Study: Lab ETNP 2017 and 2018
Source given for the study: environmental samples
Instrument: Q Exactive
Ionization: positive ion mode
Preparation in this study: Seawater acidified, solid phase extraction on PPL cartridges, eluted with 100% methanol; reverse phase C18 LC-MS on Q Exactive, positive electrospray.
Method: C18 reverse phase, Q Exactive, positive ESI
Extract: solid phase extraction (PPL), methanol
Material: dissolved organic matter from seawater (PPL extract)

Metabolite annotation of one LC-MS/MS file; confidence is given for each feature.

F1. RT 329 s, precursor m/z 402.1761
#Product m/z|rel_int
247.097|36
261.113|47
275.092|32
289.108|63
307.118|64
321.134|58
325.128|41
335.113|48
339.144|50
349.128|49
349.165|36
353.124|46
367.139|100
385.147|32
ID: Likely formula C18H24O9 ([M+NH4]+, ion C18H28NO9+).

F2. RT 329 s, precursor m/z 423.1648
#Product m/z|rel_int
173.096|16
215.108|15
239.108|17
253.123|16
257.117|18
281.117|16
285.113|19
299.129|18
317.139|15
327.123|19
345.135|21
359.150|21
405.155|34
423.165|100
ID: Likely formula C21H26O9 ([M+H]+, ion C21H27O9+).

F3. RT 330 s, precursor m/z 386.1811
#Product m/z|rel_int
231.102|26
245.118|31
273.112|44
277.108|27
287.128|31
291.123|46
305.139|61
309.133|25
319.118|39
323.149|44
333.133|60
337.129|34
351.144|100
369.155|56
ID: Likely formula C18H24O8 ([M+NH4]+, ion C18H28NO8+).

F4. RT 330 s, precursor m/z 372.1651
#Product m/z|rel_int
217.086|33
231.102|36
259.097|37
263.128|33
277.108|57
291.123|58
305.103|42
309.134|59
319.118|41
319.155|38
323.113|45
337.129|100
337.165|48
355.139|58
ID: Likely formula C17H22O8 ([M+NH4]+, ion C17H26NO8+).

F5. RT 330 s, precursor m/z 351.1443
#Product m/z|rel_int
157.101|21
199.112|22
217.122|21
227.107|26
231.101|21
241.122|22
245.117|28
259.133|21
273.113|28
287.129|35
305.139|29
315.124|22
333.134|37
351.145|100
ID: Composition C18H23O7+; not identified further.

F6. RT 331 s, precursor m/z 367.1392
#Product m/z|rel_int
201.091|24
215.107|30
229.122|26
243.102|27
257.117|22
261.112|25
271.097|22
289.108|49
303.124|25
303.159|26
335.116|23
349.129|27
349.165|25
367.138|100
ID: Main product ions: 349.129 C18H21O7+, 303.124 C17H19O5+, 289.108 C16H17O5+, 243.102 C15H15O3+, 229.122 C15H17O2+, 215.107 C14H15O2+. Composition C18H23O8+; not identified further.

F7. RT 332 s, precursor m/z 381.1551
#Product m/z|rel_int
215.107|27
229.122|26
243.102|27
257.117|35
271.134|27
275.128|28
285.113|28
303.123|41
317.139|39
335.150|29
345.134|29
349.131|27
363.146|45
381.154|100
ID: Composition C19H25O8+; not identified further.

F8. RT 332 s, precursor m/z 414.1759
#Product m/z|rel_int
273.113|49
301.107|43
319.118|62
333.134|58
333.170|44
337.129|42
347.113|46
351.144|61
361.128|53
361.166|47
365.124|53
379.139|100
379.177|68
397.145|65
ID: Fragments: 379.139 C19H23O8+, 319.118 C17H19O6+. Composition C19H28NO9+; not identified further.

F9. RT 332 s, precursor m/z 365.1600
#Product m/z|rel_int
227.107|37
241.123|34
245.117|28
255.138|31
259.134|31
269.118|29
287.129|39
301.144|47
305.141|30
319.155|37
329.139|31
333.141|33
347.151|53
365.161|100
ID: Fragment formulas: 347.151 C19H23O6+, 319.155 C18H23O5+, 301.144 C18H21O4+, 287.129 C17H19O4+, 241.123 C16H17O2+, 227.107 C15H15O2+. Composition C19H25O7+; not identified further.

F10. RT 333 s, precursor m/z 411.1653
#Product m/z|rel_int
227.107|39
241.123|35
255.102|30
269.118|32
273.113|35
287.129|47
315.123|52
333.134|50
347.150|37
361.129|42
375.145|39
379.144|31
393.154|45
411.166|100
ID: Composition C20H27O9+; not identified further.

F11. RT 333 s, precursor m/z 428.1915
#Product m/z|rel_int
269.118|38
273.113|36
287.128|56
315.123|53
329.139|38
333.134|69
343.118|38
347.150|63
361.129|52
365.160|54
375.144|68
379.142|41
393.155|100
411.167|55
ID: Likely formula C20H26O9 ([M+NH4]+, ion C20H30NO9+).

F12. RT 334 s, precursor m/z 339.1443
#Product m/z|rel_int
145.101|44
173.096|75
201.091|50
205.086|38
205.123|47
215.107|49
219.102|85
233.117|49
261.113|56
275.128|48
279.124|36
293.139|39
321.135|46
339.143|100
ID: Composition C17H23O7+; not identified further.

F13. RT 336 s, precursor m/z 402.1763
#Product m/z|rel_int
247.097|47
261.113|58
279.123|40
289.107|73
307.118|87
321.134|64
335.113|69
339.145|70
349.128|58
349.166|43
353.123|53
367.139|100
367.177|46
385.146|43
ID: Peaks explained: 367.139 C18H23O8+, 307.118 C16H19O6+. Likely formula C18H24O9 ([M+NH4]+, ion C18H28NO9+).

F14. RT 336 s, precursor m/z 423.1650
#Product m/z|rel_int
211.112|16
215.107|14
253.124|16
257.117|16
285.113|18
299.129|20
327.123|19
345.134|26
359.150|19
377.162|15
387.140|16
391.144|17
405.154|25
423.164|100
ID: Composition C21H27O9+; not identified further.

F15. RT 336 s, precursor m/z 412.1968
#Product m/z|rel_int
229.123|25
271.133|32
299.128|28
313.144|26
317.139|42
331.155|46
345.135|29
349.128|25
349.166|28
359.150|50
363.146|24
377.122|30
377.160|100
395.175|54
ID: Likely formula C20H26O8 ([M+NH4]+, ion C20H30NO8+).

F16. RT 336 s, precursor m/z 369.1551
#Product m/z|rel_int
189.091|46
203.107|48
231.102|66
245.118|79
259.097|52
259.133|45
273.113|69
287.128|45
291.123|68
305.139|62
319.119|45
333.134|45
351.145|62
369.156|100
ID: Likely formula C18H24O8 ([M+H]+, ion C18H25O8+).

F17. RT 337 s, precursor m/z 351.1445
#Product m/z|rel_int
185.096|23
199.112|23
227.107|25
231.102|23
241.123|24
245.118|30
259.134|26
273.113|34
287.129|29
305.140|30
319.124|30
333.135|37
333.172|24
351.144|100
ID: Main product ions: 333.135 C18H21O6+, 273.113 C16H17O4+. Composition C18H23O7+; not identified further.

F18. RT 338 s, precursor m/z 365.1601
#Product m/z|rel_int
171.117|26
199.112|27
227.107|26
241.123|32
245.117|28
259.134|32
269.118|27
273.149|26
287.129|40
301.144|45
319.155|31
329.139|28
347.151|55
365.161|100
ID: Composition C19H25O7+; not identified further.

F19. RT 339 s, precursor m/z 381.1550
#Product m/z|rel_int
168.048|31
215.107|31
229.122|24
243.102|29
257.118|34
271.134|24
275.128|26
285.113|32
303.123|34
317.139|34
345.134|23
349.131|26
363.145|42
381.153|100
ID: Fragment formulas: 363.145 C19H23O7+, 317.139 C18H21O5+, 303.123 C17H19O5+, 285.113 C17H17O4+, 257.118 C16H17O3+, 215.107 C14H15O2+. Composition C19H25O8+; not identified further.

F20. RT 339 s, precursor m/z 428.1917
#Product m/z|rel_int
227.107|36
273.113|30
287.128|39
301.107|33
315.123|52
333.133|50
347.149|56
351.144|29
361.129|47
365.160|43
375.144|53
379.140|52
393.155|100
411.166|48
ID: Likely formula C20H26O9 ([M+NH4]+, ion C20H30NO9+).

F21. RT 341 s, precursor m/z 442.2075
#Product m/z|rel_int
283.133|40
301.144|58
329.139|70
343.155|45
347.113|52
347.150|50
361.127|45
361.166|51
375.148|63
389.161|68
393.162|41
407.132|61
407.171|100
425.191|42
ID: Main product ions: 407.171 C21H27O8+, 389.161 C21H25O7+, 329.139 C19H21O5+, 301.144 C18H21O4+. Likely formula C21H28O9 ([M+NH4]+, ion C21H32NO9+).

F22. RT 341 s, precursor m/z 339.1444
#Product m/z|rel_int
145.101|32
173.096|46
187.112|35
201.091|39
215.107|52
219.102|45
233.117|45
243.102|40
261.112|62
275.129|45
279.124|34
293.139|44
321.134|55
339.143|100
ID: Fragments: 321.134 C17H21O6+, 261.112 C15H17O4+. Composition C17H23O7+; not identified further.

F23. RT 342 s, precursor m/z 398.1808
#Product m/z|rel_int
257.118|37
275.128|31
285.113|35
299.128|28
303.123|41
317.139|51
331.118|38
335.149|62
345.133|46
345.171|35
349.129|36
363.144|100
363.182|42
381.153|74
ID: Likely formula C19H24O8 ([M+NH4]+, ion C19H28NO8+).

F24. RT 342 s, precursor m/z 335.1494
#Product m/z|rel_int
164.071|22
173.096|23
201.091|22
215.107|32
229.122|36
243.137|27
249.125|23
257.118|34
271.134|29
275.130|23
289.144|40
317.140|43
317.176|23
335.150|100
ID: Composition C18H23O6+; not identified further. Possibly formed in the source.

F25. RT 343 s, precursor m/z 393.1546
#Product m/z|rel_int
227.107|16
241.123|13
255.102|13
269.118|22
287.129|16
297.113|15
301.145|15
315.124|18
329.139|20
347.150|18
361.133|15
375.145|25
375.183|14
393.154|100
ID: Composition C20H25O8+; not identified further.

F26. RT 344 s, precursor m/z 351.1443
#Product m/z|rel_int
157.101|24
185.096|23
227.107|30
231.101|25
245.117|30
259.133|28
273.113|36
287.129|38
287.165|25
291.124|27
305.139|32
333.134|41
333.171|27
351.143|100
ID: Peaks explained: 333.134 C18H21O6+, 287.129 C17H19O4+. Composition C18H23O7+; not identified further.

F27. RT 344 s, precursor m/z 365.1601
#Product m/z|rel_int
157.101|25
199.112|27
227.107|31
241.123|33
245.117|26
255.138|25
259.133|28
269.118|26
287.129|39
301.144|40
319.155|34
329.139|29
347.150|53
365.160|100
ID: Composition C19H25O7+; not identified further.

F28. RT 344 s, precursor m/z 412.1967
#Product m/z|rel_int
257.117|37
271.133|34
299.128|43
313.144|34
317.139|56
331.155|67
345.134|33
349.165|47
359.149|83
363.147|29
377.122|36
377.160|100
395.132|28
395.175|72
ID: Likely formula C20H26O8 ([M+NH4]+, ion C20H30NO8+).

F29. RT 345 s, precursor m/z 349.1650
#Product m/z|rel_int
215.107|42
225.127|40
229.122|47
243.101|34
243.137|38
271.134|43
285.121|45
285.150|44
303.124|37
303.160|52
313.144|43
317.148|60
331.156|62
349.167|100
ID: Composition C19H25O6+; not identified further.

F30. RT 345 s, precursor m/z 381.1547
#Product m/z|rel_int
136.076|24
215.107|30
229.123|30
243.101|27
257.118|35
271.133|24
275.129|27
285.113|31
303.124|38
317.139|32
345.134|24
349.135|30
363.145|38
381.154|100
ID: Composition C19H25O8+; not identified further.
